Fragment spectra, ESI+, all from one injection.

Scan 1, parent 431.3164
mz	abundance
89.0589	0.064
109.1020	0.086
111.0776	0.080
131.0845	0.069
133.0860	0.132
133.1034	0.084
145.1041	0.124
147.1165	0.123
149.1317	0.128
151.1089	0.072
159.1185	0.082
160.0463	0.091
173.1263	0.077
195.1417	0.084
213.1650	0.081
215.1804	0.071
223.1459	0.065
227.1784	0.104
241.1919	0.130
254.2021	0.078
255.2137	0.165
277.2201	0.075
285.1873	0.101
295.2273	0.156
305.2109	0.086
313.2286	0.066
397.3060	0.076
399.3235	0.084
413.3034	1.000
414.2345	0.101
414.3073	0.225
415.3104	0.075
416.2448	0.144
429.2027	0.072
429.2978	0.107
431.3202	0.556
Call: The ion is C27H43O4+. (p = 0.96). Eluted at 4.9 min.

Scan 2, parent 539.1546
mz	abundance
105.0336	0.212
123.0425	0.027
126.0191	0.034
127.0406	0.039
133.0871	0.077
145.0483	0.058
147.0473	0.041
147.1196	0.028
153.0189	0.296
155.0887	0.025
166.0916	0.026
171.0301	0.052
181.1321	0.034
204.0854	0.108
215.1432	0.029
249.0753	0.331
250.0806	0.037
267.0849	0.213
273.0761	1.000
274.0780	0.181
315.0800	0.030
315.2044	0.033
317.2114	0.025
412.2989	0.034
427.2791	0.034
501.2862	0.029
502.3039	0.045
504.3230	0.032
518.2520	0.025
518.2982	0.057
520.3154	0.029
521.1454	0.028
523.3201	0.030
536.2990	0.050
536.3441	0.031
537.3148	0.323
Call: Likely formula C28H26O11 ([M+H]+, ion C28H27O11+). Class: Flavonoids. (p = 0.93). Eluted at 5.0 min.
Possible structures for C28H26O11 [M+H]+ (probability): O=C(OCC1OC(Oc2cc(O)c3c(c2)OC(c2ccc(O)cc2)CC3=O)C(O)C(O)C1O)c1ccccc1, p=0.50; other, p=0.50

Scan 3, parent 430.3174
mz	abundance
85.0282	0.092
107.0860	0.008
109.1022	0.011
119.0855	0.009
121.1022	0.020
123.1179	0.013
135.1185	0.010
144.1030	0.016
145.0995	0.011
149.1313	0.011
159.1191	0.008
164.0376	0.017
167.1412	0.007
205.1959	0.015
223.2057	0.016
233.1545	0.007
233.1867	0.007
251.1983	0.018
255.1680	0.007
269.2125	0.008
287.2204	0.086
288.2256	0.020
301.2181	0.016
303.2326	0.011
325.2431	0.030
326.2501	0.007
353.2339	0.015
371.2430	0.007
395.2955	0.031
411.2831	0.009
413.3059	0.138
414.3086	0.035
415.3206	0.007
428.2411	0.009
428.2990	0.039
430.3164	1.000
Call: Peaks explained: 287.2204 C16H31O4+, 121.1022 C9H13+, 85.0282 C4H5O2+. [M+H]+ of CAR 16:1;O2, C23H43NO6 (rule-based lipid annotation). The places of the oxygens and of any double bond are not determined. Eluted at 5.5 min.

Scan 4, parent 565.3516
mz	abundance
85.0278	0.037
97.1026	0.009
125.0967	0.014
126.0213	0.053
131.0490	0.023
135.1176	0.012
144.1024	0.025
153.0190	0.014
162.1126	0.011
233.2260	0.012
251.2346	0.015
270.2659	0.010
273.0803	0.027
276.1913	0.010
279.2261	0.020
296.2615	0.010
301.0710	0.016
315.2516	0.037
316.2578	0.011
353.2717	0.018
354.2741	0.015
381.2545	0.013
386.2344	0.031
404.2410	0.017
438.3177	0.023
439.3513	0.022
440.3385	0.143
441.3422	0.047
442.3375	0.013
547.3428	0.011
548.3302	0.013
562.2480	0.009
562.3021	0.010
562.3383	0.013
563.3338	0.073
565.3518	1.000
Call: Peaks explained: 440.3385 C25H46NO5+, 126.0213 C2H8NO3S+. Likely formula C27H52N2O8S ([M+H]+, ion C27H53N2O8S+). Class: Fatty Acyls. (p = 0.90). Eluted at 5.4 min.
Possible structures for C27H52N2O8S [M+H]+ (probability): C[N+](C)(C)CC(CC(=O)[O-])OC(=O)CCCCCCCCCCCCCCCCC(=O)NCCS(=O)(=O)O (in silico), p=0.22; other, p=0.78

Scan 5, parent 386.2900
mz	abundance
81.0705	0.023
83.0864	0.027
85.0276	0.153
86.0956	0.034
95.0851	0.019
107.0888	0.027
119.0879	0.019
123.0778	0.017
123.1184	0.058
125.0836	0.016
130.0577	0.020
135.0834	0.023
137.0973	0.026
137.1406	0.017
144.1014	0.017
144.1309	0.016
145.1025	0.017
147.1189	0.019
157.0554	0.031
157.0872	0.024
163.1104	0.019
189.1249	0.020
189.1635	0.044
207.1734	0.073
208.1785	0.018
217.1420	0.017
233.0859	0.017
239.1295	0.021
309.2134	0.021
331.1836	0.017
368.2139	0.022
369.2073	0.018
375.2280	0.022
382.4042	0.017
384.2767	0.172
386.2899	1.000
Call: Fragments are those of a acylcarnitine. Mass fits CAR 14:1;O, C21H39NO5, as [M+H]+. Eluted at 5.2 min.

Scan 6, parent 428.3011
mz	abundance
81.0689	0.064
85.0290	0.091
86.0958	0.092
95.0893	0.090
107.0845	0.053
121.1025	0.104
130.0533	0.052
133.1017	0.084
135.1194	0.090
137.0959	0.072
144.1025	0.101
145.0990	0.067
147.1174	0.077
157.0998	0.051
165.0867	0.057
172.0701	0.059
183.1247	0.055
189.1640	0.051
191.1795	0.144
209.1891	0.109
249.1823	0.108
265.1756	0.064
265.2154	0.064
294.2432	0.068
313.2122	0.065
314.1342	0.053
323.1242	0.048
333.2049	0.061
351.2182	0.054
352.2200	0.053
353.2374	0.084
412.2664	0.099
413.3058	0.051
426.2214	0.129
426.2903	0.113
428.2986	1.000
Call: Fragments: 209.1891 C14H25O+, 191.1795 C14H23+, 144.1025 C7H14NO2+, 121.1025 C9H13+. Lipid: CAR 16:2;O2 (C23H41NO6, [M+H]+). Only the carbons, unsaturation and extra oxygens of the chain are known. Eluted at 5.4 min.

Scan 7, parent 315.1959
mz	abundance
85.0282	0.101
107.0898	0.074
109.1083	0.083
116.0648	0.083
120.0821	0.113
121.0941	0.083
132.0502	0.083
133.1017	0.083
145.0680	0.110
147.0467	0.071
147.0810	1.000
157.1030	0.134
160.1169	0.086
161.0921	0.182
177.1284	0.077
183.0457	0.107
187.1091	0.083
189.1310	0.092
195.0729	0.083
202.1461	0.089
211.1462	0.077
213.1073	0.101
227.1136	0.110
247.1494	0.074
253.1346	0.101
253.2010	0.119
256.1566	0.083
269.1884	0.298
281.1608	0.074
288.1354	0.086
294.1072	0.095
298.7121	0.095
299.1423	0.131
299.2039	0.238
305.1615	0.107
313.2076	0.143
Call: Not annotated. Eluted at 5.4 min.

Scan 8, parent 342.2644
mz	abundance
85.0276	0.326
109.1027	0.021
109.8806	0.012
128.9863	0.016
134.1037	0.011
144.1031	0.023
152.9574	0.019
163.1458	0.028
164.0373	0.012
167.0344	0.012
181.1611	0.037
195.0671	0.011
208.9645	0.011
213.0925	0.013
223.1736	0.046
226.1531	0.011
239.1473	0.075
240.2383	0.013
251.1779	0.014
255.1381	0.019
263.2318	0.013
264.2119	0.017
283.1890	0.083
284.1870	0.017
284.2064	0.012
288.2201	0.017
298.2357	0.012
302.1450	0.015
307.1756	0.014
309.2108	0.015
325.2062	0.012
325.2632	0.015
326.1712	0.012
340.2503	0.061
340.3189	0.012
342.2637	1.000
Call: Assigned ions: 284.1870 C15H26NO4+, 283.1890 C16H27O4+, 144.1031 C7H14NO2+, 109.1027 C8H13+, 85.0276 C4H5O2+. Level 3: CAR 12:1 | C19H35NO4 | [M+H]+. Double-bond position and branching are not determined. Eluted at 5.6 min.

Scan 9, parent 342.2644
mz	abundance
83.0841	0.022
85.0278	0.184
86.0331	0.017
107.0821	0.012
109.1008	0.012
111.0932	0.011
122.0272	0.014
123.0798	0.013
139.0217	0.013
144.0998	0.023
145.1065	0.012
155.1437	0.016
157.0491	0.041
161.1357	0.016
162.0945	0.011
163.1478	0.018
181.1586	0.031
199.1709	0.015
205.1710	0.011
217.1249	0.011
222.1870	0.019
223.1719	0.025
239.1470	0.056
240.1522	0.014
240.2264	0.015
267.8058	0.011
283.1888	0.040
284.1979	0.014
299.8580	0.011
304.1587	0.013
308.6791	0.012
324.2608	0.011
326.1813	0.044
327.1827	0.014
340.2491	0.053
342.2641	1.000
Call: The ion is C19H36NO4+. (p = 0.96). Eluted at 5.6 min.

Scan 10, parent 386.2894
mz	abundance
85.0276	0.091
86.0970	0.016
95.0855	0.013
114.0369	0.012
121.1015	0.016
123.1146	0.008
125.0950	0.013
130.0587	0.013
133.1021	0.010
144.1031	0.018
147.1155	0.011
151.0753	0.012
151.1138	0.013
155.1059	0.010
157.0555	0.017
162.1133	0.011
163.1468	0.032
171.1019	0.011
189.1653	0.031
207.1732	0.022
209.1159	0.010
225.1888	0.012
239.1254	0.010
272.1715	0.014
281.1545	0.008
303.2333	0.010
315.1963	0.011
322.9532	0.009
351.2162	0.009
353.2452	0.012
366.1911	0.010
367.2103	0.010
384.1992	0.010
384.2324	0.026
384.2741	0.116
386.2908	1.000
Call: CAR 14:1;O, C21H39NO5, [M+H]+; acylcarnitine by its class-specific fragments. Eluted at 5.2 min.

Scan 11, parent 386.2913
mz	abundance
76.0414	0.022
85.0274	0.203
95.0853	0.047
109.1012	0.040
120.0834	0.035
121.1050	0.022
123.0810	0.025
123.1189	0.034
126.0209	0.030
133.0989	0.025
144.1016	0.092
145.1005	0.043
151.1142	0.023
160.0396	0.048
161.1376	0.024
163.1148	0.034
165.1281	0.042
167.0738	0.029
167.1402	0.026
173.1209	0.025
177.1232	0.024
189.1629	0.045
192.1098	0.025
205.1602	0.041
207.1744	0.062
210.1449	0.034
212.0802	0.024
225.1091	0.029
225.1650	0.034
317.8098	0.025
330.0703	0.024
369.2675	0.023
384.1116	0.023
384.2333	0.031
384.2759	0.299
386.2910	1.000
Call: Fragments are those of a acylcarnitine. Mass fits CAR 14:1;O, C21H39NO5, as [M+H]+. Only the carbons, unsaturation and extra oxygens of the chain are known. Eluted at 5.2 min.

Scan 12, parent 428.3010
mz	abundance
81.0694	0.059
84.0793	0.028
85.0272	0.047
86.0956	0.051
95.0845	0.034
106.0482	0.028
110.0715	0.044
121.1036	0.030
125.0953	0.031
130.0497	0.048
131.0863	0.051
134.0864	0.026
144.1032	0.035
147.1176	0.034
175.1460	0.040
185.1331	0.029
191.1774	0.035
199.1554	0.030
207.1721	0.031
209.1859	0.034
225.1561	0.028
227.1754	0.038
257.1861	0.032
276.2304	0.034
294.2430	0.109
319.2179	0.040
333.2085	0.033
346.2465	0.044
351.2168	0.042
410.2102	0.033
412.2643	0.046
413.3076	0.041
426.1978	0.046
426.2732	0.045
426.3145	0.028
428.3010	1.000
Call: Level 3: CAR 16:2;O2 | C23H41NO6 | [M+H]+. Eluted at 5.4 min.

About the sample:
Sample origin: Mus musculus
MS platform: maXis
This injection: material: feces; treatment: high-fat diet; antibiotics: ampicillin, vancomycin, neomycin, metronidazole; health: NASH, obesity, HCC, no IgA, ABX; genotype: Iga knockout; extract: ethanol-water (9:1); method: reverse phase C18, ESI positive, maXis Impact HD; strain: C57Bl/6; time: 11 months
Dataset: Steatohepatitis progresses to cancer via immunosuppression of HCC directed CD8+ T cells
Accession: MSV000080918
